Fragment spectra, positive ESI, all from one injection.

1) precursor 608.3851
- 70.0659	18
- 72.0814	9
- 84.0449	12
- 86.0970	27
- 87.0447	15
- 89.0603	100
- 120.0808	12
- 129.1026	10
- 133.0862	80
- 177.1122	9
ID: The ion is C26H58NO14+. Class: Organooxygen compounds. (p = 1.00). Retention 2.8 min.
Assigned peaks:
  87.0447: C4H7O2+
  89.0603: C4H9O2+
  133.0862: C6H13O3+
  177.1122: C8H17O4+

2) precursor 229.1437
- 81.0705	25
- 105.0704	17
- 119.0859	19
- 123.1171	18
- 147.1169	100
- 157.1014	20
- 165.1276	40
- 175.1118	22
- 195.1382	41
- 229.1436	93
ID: Level 3: C12H20O4 | [M+H]+ | FA 12:2;O2 or isomer. Class: fatty acid. Retention 3.6 min.
Assigned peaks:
  81.0705: C6H9+
  105.0704: C8H9+
  119.0859: C9H11+
  123.1171: C9H15+
  147.1169: C11H15+ (loss of CH6O4)
  157.1014: C12H13+ (loss of H8O4)
  165.1276: C11H17O+ (loss of CH2O2 + H2O)
  175.1118: C12H15O+ (loss of 3 H2O)
  229.1436: C12H21O4+ (precursor)

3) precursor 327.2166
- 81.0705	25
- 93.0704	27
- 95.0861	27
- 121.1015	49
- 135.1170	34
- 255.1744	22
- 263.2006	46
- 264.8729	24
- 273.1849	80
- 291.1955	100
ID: Ion C18H31O5+, likely [M+H]+ of C18H30O5; structure open. (p = 0.84). Retention 4.4 min.
Assigned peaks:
  81.0705: C6H9+
  93.0704: C7H9+
  95.0861: C7H11+
  121.1015: C9H13+
  135.1170: C10H15+
  255.1744: C18H23O+ (loss of H8O4)
  263.2006: C17H27O2+ (loss of CH2O2 + H2O)
  273.1849: C18H25O2+ (loss of 3 H2O)
  291.1955: C18H27O3+ (loss of 2 H2O)

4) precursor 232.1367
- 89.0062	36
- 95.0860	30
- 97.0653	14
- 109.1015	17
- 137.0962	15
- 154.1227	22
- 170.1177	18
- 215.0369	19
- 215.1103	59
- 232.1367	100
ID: Tentative composition C11H22NO2S+. (p = 0.78). Retention 2.7 min.
Assigned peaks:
  89.0062: C3H5OS+
  95.0860: C7H11+
  97.0653: C6H9O+
  109.1015: C8H13+
  137.0962: C9H13O+ (loss of C2H9NOS)
  154.1227: C9H16NO+ (loss of C2H6OS)
  170.1177: C9H16NO2+ (loss of C2H6S)
  215.1103: C11H19O2S+ (loss of NH3)
  232.1367: C11H22NO2S+ (precursor)

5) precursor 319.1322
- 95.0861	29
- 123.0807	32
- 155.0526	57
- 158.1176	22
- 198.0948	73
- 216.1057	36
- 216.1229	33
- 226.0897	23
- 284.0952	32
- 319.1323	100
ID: Tentative composition C13H23N2O5S+. (p = 0.61). Retention 2.6 min.
Assigned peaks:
  95.0861: C7H11+
  123.0807: C8H11O+
  155.0526: C8H11OS+
  158.1176: C8H16NO2+
  198.0948: C10H16NOS+
  216.1057: C10H18NO2S+
  216.1229: C10H18NO4+
  226.0897: C11H16NO2S+ (loss of C2H7NO3)
  284.0952: C13H18NO4S+ (loss of H2O + NH3)
  319.1323: C13H23N2O5S+ (precursor)
Possible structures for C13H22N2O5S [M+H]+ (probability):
  O=C(O)CCCCCCC1NC(C(=O)NCC(=O)O)CS1 (in silico), p=12%
  none of these, p=88%

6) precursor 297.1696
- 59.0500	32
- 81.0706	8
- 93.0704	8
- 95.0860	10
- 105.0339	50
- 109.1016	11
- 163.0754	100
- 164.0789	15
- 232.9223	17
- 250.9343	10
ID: Ion C16H25O5+, likely [M+H]+ of C16H24O5; structure open. Class: Benzene and substituted derivatives. (p = 0.91). Retention 4.2 min.
Assigned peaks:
  59.0500: C3H7O+
  81.0706: C6H9+
  93.0704: C7H9+
  95.0860: C7H11+
  105.0339: C7H5O+
  109.1016: C8H13+
  163.0754: C10H11O2+
Possible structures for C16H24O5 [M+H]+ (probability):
  CC(CO)OCC(C)OCC(C)OC(=O)c1ccccc1, p=18%
  2-[2-(2-hydroxypropoxy)propoxy]propyl benzoate, CC(O)COC(C)COC(C)COC(=O)c1ccccc1, p=5%
  none of these, p=77%

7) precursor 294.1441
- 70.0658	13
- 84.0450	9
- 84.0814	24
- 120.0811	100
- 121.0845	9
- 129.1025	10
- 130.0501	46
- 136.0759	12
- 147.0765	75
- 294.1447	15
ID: C14H19N3O4, [M+H]+: Phe-Gln or an isomer (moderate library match). NC(=O)CCC(NC(=O)C(N)Cc1ccccc1)C(=O)O. Compound class: Carboxylic acids and derivatives. Retention 0.5 min.
Assigned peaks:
  84.0450: C4H6NO+
  84.0814: C5H10N+
  120.0811: C8H10N+
  129.1025: C6H13N2O+
  130.0501: C5H8NO3+
  147.0765: C5H11N2O3+
  294.1447: C14H20N3O4+ (precursor)

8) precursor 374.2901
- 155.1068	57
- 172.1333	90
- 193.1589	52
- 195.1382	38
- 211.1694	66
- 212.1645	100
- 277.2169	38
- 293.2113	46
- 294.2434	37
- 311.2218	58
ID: Tentative composition C20H40NO5+. (p = 0.88). Retention 3.5 min.
Assigned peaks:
  155.1068: C9H15O2+
  172.1333: C9H18NO2+
  193.1589: C13H21O+
  195.1382: C12H19O2+
  211.1694: C13H23O2+
  212.1645: C12H22NO2+
  277.2169: C18H29O2+ (loss of C2H11NO3)
  293.2113: C18H29O3+ (loss of C2H11NO2)
  294.2434: C18H32NO2+ (loss of C2H8O3)
  311.2218: C18H31O4+ (loss of C2H9NO)

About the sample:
Species: Homo sapiens
Acquired on: Q Exactive
Study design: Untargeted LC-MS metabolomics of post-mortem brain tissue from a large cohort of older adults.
Material: brain tissue
Title: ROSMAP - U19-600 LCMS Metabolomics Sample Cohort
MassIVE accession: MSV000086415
